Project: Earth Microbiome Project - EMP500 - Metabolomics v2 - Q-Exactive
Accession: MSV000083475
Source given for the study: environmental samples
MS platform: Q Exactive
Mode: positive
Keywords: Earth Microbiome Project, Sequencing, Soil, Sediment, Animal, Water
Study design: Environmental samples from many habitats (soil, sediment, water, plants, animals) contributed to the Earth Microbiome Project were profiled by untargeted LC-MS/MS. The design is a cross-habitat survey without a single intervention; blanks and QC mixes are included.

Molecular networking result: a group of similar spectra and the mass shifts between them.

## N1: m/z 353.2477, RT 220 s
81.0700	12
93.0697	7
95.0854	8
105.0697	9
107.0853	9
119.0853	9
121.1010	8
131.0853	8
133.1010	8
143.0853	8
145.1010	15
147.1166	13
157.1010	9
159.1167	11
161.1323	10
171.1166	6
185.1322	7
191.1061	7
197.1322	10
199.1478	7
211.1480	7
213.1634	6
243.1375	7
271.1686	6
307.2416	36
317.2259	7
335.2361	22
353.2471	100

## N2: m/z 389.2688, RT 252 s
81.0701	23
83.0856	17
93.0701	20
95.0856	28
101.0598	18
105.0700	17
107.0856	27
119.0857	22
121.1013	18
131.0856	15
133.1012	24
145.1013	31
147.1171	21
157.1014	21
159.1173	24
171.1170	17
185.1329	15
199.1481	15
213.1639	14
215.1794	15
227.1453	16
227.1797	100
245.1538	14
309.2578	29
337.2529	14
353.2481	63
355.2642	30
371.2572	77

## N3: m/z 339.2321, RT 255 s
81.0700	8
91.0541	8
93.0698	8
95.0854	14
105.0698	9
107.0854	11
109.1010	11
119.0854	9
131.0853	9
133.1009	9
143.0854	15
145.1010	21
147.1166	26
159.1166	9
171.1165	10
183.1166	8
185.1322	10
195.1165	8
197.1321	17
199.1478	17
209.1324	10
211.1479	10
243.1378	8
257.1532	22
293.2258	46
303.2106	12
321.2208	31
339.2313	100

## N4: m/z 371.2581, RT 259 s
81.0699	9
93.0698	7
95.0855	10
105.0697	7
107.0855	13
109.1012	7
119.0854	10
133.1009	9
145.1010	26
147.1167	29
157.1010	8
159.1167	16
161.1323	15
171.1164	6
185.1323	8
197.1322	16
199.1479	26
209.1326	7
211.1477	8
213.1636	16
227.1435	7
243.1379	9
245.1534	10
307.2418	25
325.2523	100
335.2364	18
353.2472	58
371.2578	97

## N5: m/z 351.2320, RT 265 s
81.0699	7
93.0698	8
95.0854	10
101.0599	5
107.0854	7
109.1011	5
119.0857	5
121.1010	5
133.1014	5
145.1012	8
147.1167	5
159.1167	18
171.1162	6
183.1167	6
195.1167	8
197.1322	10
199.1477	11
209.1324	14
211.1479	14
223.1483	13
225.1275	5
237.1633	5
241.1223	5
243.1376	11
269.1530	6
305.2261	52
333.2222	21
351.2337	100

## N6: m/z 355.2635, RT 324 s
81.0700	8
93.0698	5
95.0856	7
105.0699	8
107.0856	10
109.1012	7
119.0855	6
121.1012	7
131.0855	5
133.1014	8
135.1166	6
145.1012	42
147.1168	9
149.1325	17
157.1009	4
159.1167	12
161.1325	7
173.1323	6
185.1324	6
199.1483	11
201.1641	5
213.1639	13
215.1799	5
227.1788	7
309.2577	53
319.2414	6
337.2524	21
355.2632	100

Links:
N6 = N1 +H2 (2.0158)
N4 = N6 +O (15.9946)
N6 = N5 +H4 (4.0315)
N2 = N6 +H2O2 (34.0053)
N1 = N3 +CH2 (14.0156)

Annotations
N6: Neutral losses: H2O (water) to 337.2524, CH2O2 (formic acid (or H2O + CO)) to 309.2577. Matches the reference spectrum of 12-Ketolithocholic acid. Formula C24H38O4, ion [M+H-2H2O]+, structure CC(CCC(=O)O)C1CCC2C3CCC4CC(O)CCC4(C)C3CC(=O)C12C. Alternative with the same formula: CC(C=CC(=O)O)C1CCC2C3CCC4CC(O)CCC4(C)C3CC(O)C12C.
N1: Fragments: 335.2361 C24H31O+, 307.2416 C23H31+, 159.1167 C12H15+, 147.1166 C11H15+, 145.1010 C11H13+, 81.0700 C6H9+. Ion formula C24H33O2+; adduct and structure open. Estimated probability 1.00.
N4: Ion formula C24H35O3+; adduct and structure open. Class: Steroids and steroid derivatives.
N5: Ion formula C24H31O2+; adduct and structure open. May be an in-source fragment.
N2: Peaks explained: 371.2572 C24H35O3+, 353.2481 C24H33O2+, 309.2578 C23H33+, 227.1797 C17H23+, 145.1013 C11H13+, 95.0856 C7H11+. Level 3: related to the [M+H-H2O]+ ion of cholic acid, CC(CCC(=O)O)C1CCC2C3C(O)CC4CC(O)CCC4(C)C3CC(O)C12C, with -H2 (-2.0157 Da). Ion formula C24H37O4+. Treat the relationship as a lead only.
N3: Assigned ions: 321.2208 C23H29O+, 293.2258 C22H29+, 147.1166 C11H15+. Ion formula C23H31O2+; adduct and structure open. Estimated probability 1.00.
